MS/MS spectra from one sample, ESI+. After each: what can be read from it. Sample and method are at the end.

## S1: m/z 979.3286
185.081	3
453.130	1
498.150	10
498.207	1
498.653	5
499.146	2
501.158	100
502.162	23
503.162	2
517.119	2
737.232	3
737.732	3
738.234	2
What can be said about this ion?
Composition C40H60NaO26+; not identified further. Estimated probability 0.97. tR 120 s.

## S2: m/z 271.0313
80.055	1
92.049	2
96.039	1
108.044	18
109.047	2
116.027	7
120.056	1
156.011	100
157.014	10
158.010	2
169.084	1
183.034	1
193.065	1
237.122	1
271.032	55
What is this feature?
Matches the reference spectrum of sulfamethizole. Formula C9H10N4O2S2, ion [M+H]+, structure c1(C)nnc(NS(=O)(=O)c2ccc(N)cc2)s1. tR 125 s.
Fragment ions: 271.032 C9H11N4O2S2+ precursor; 156.011 C6H6NO2S+; 116.027 C3H6N3S+; 108.044 C6H6NO+; 92.049 C6H6N+

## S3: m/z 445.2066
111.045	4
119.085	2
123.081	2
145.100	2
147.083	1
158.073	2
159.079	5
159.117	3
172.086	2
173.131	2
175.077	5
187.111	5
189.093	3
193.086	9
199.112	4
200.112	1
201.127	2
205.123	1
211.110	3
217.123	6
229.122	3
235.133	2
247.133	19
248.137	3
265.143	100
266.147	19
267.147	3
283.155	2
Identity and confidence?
[M+H]+ of C21H32O10; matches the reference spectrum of CC(C=CC1(O)C2(C)COC1(C)CC(OC1OC(CO)C(O)C(O)C1O)C2)=CC(=O)O. No standard was run, so an isomer is possible. Compound class: Lipids and lipid-like molecules / Prenol lipids. tR 138 s.
Fragment ions: 265.143 C15H21O4+; 247.133 C15H19O3+; 229.122 C15H17O2+; 211.110 C15H15O+; 201.127 C14H17O+; 199.112 C14H15O+; 193.086 C11H13O3+; 187.111 C13H15O+; 173.131 C13H17+; 159.117 C12H15+; 159.079 C11H11O+; 119.085 C9H11+; 111.045 C6H7O2+

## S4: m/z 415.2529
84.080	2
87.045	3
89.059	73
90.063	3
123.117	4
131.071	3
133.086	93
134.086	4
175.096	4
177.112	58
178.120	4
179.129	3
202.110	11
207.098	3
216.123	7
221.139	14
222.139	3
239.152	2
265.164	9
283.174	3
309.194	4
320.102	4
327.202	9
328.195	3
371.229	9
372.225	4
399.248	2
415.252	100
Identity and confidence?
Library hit: Nonaethylene glycol; C18H38O10; [M+H]+; O(CCOCCOCCO)CCOCCOCCOCCOCCOCCO. tR 143 s.
Fragment ions: 415.252 C18H39O10+ precursor; 327.202 C14H31O8+ (loss of C4H8O2); 283.174 C12H27O7+; 265.164 C12H25O6+; 175.096 C8H15O4+; 133.086 C6H13O3+; 89.059 C4H9O2+

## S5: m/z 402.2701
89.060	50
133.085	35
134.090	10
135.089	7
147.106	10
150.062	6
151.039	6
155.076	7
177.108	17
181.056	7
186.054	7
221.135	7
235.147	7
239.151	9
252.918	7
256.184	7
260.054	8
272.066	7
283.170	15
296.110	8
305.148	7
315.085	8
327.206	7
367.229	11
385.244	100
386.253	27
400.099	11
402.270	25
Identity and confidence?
Composition C17H40NO9+; not identified further. Another ion of the same compound would help confirm this. Estimated probability 0.90. tR 147 s.
Fragment ions: 402.270 C17H40NO9+ precursor; 385.244 C17H37O9+ (loss of NH3); 151.039 C8H7O3+; 133.085 C6H13O3+; 89.060 C4H9O2+

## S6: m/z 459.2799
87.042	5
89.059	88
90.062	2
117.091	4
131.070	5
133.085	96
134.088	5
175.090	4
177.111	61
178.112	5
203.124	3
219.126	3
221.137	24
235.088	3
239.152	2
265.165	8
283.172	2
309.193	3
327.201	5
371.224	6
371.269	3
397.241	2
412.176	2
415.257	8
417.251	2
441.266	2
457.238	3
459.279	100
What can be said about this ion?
Neutral formula C20H42O11 ([M+H]+); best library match decaethylene glycol, SMILES O(CCOCCOCCO)CCOCCOCCOCCOCCOCCOCCO. Class: Organooxygen compounds. tR 149 s.
Fragment ions: 459.279 C20H43O11+ precursor; 397.241 C18H37O9+ (loss of C2H6O2); 327.201 C14H31O8+; 221.137 C10H21O5+; 133.085 C6H13O3+; 131.070 C6H11O3+; 117.091 C6H13O2+; 89.059 C4H9O2+

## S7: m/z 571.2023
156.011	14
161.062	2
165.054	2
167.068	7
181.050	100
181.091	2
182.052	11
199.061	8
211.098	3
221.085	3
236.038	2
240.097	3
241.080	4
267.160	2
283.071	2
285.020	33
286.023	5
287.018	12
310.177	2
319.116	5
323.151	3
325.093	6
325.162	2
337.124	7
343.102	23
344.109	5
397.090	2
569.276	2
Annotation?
Ion C26H35O14+, likely [M+H]+ of C26H34O14; structure open. Estimated probability 0.97. tR 150 s.
Fragment ions: 343.102 C15H19O9+; 319.116 C17H19O6+; 199.061 C9H11O5+; 181.050 C9H9O4+

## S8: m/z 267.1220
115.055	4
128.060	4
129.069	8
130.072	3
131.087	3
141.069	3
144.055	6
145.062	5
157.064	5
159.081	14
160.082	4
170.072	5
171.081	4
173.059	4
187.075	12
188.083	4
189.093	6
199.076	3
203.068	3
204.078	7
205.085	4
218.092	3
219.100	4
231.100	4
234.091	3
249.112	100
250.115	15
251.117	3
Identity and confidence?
Ion C14H19O5+, likely [M+H]+ of C14H18O5; structure open. Estimated probability 0.92. tR 151 s.
Fragment ions: 249.112 C14H17O4+ (loss of H2O); 187.075 C12H11O2+ (loss of C2H8O3); 159.081 C11H11O+; 157.064 C11H9O+; 129.069 C10H9+

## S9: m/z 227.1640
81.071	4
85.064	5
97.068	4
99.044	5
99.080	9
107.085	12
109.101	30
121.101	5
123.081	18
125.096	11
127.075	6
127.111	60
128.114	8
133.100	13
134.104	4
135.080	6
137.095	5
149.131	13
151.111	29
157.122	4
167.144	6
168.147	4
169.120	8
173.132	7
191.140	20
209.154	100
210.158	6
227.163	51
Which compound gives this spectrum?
Ion C13H23O3+, likely [M+H]+ of C13H22O3; structure open. Estimated probability 0.88. tR 165 s.
Fragment ions: 227.163 C13H23O3+ precursor; 209.154 C13H21O2+ (loss of H2O); 173.132 C13H17+ (loss of 3 H2O); 157.122 C9H17O2+ (loss of C4H6O); 151.111 C10H15O+ (loss of C3H8O2); 137.095 C9H13O+ (loss of C4H10O2); 133.100 C10H13+ (loss of C3H10O3); 127.111 C8H15O+; 127.075 C7H11O2+; 125.096 C8H13O+; 123.081 C8H11O+; 121.101 C9H13+; 109.101 C8H13+; 107.085 C8H11+; 99.080 C6H11O+; 99.044 C5H7O2+
Chance of each structure for C13H22O3 [M+H]+: 0.19 6,6-dimethyl-2,5,10-undecanetrione, CC(=O)CCCC(C)(C)C(=O)CCC(C)=O; 0.81 not listed

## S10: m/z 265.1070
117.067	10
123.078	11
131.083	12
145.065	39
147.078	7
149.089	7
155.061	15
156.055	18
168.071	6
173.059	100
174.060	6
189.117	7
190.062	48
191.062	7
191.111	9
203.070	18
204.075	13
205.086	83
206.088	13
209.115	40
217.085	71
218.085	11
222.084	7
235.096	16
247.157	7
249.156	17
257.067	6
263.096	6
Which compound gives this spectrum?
Composition C14H17O5+; not identified further. Estimated probability 1.00. tR 173 s.
Fragment ions: 235.096 C13H15O4+ (loss of CH2O); 217.085 C13H13O3+ (loss of CH4O2); 205.086 C12H13O3+ (loss of C2H4O2); 203.070 C12H11O3+ (loss of C2H6O2); 190.062 C11H10O3+•; 173.059 C11H9O2+ (loss of C3H8O3); 145.065 C10H9O+

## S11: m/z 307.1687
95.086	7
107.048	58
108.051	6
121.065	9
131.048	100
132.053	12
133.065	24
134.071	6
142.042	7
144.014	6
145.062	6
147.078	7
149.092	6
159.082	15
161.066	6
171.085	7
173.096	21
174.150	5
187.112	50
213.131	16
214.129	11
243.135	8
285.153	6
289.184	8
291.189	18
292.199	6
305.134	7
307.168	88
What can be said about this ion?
Composition C21H23O2+; not identified further. Possibly formed in the source. Estimated probability 0.92. tR 206 s.
Fragment ions: 307.168 C21H23O2+ precursor; 187.112 C13H15O+; 173.096 C12H13O+; 133.065 C9H9O+; 131.048 C9H7O+; 121.065 C8H9O+; 107.048 C7H7O+; 95.086 C7H11+

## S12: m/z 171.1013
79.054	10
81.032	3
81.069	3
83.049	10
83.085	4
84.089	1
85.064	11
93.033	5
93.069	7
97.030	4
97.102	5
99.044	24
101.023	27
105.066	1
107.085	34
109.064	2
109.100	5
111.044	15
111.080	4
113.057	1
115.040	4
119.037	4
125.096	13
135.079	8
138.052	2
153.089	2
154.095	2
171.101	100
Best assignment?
Composition C9H15O3+; not identified further. Estimated probability 1.00. tR 231 s.
Fragment ions: 171.101 C9H15O3+ precursor; 125.096 C8H13O+ (loss of CH2O2); 111.080 C7H11O+ (loss of C2H4O2); 111.044 C6H7O2+ (loss of C3H8O); 109.064 C7H9O+ (loss of C2H6O2); 107.085 C8H11+ (loss of CH2O2 + H2O); 101.023 C4H5O3+ (loss of C5H10); 99.044 C5H7O2+ (loss of C4H8O); 97.102 C7H13+ (loss of C2H2O3); 93.069 C7H9+ (loss of C2H6O3); 93.033 C6H5O+ (loss of C3H10O2); 85.064 C5H9O+ (loss of C4H6O2); 83.085 C6H11+ (loss of C3H4O3); 83.049 C5H7O+ (loss of C4H8O2); 81.069 C6H9+ (loss of C3H6O3); 81.032 C5H5O+ (loss of C4H10O2); 79.054 C6H7+ (loss of C3H8O3)

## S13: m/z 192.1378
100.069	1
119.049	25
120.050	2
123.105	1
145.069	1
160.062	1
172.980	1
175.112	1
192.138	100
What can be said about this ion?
Composition C12H18NO+; not identified further. Likely class: Benzene and substituted derivatives. Estimated probability 1.00. tR 239 s.
Fragment ions: 192.138 C12H18NO+ precursor; 119.049 C8H7O+ (loss of C4H11N)

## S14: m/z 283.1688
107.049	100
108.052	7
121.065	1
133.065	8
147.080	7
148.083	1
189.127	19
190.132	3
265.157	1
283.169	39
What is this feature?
Composition C19H23O2+; not identified further. Estimated probability 1.00. tR 250 s.
Fragment ions: 283.169 C19H23O2+ precursor; 189.127 C13H17O+ (loss of C6H6O); 147.080 C10H11O+; 133.065 C9H9O+; 107.049 C7H7O+

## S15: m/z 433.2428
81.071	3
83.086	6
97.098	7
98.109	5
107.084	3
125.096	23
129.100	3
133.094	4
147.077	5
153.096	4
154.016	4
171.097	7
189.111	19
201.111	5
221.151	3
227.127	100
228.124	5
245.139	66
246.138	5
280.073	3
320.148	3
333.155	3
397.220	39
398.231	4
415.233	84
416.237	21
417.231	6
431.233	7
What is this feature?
Tentative composition C21H37O9+. tR 251 s.
Fragment ions: 415.233 C21H35O8+ (loss of H2O); 397.220 C21H33O7+ (loss of 2 H2O); 245.139 C12H21O5+; 227.127 C12H19O4+; 189.111 C9H17O4+; 125.096 C8H13O+; 83.086 C6H11+

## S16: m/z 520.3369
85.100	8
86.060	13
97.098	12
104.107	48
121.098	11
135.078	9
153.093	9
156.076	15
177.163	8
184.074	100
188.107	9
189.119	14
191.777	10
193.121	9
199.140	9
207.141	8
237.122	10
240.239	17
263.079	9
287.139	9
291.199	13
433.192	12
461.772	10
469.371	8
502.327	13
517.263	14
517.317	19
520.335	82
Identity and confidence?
lysophosphatidylcholine; LPC 18:2; C26H50NO7P; [M+H]+. tR 349 s.
Fragment ions: 520.335 C26H51NO7P+ precursor; 502.327 C26H49NO6P+ (loss of H2O); 287.139 C14H24O4P+; 193.121 C12H17O2+; 188.107 C12H14NO+; 177.163 C13H21+; 104.107 C5H14NO+; 86.060 C4H8NO+

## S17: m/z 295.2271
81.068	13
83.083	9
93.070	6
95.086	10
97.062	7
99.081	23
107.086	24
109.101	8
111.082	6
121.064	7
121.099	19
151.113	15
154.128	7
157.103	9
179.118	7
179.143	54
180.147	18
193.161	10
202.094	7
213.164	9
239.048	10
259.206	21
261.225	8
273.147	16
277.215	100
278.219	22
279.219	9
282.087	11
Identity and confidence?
Composition C18H31O3+; not identified further. Estimated probability 1.00. tR 352 s.
Fragment ions: 277.215 C18H29O2+ (loss of H2O); 259.206 C18H27O+ (loss of 2 H2O); 213.164 C16H21+ (loss of C2H10O3); 179.143 C12H19O+; 121.064 C8H9O+; 109.101 C8H13+; 107.086 C8H11+; 99.081 C6H11O+; 95.086 C7H11+; 93.070 C7H9+

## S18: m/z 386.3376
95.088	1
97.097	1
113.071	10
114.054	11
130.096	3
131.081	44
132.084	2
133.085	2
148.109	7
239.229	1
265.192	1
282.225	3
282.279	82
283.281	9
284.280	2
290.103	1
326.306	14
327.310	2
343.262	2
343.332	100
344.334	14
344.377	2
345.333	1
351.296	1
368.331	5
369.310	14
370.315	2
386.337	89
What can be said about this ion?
Ion C21H44N3O3+, likely [M+H]+ of C21H43N3O3; structure open. Estimated probability 0.98. tR 369 s.
Fragment ions: 386.337 C21H44N3O3+ precursor; 369.310 C21H41N2O3+ (loss of NH3); 343.332 C20H43N2O2+ (loss of HNCO); 326.306 C20H40NO2+ (loss of CH4N2O); 282.279 C18H36NO+; 131.081 C5H11N2O2+; 114.054 C5H8NO2+; 113.071 C5H9N2O+
Chance of each structure for C21H43N3O3 [M+H]+: 0.21 CCCCCCCCCCCCCCCC(=O)NCCN(CCO)C(N)=O (in silico); 0.79 not listed

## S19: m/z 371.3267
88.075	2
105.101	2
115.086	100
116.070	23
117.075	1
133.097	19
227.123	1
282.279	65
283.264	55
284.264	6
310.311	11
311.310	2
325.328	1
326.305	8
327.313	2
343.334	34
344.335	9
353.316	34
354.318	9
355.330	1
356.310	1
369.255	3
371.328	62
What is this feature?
Composition C21H43N2O3+; not identified further. Estimated probability 1.00. tR 376 s.
Fragment ions: 371.328 C21H43N2O3+ precursor; 353.316 C21H41N2O2+ (loss of H2O); 326.305 C20H40NO2+ (loss of CH3NO); 310.311 C20H40NO+ (loss of CH3NO2); 283.264 C18H35O2+ (loss of C3H8N2O); 282.279 C18H36NO+ (loss of C3H7NO2); 133.097 C5H13N2O2+; 116.070 C5H10NO2+; 115.086 C5H11N2O+

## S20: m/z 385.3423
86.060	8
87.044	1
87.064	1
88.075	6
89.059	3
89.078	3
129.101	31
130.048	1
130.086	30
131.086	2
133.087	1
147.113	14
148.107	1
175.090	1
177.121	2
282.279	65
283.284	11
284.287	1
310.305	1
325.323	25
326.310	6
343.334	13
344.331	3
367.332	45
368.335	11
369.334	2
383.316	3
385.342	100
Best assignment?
Ion C22H45N2O3+, likely [M+H]+ of C22H44N2O3; structure open. Estimated probability 0.99. tR 379 s.
Fragment ions: 385.342 C22H45N2O3+ precursor; 367.332 C22H43N2O2+ (loss of H2O); 282.279 C18H36NO+; 147.113 C6H15N2O2+; 130.086 C6H12NO2+; 129.101 C6H13N2O+; 88.075 C4H10NO+; 86.060 C4H8NO+
Chance of each structure for C22H44N2O3 [M+H]+: 0.16 CCCCCCCCCCCCCCCC(=O)NCCN(CCO)C(C)=O (in silico); 0.84 not listed

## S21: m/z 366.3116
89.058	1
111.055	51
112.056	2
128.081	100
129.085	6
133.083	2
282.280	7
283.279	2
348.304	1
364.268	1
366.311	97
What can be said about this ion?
Ion C21H40N3O2+, likely [M+H]+ of C21H39N3O2; structure open. Estimated probability 0.76. tR 381 s.
Fragment ions: 366.311 C21H40N3O2+ precursor; 282.280 C18H36NO+ (loss of C3H4N2O); 128.081 C5H10N3O+; 111.055 C5H7N2O+

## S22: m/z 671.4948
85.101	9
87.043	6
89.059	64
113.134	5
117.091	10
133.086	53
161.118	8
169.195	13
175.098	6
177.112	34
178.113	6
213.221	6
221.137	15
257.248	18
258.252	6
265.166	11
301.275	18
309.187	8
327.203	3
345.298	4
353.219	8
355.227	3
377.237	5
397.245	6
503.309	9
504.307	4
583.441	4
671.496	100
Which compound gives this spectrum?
Ion C34H71O12+, likely [M+H]+ of C34H70O12; structure open. Estimated probability 0.95. tR 383 s.
Fragment ions: 671.496 C34H71O12+ precursor; 583.441 C30H63O10+ (loss of C4H8O2); 355.227 C23H31O3+; 345.298 C20H41O4+; 257.248 C16H33O2+; 221.137 C10H21O5+; 213.221 C14H29O+; 169.195 C12H25+; 133.086 C6H13O3+; 117.091 C6H13O2+; 89.059 C4H9O2+; 87.043 C4H7O2+; 85.101 C6H13+
Chance of each structure for C34H70O12 [M+H]+: 0.45 CCCCCCCCCCCCOCCOCCOCCOCCOCCOCCOCCOCCOCCOCCOCCO; 0.55 not listed
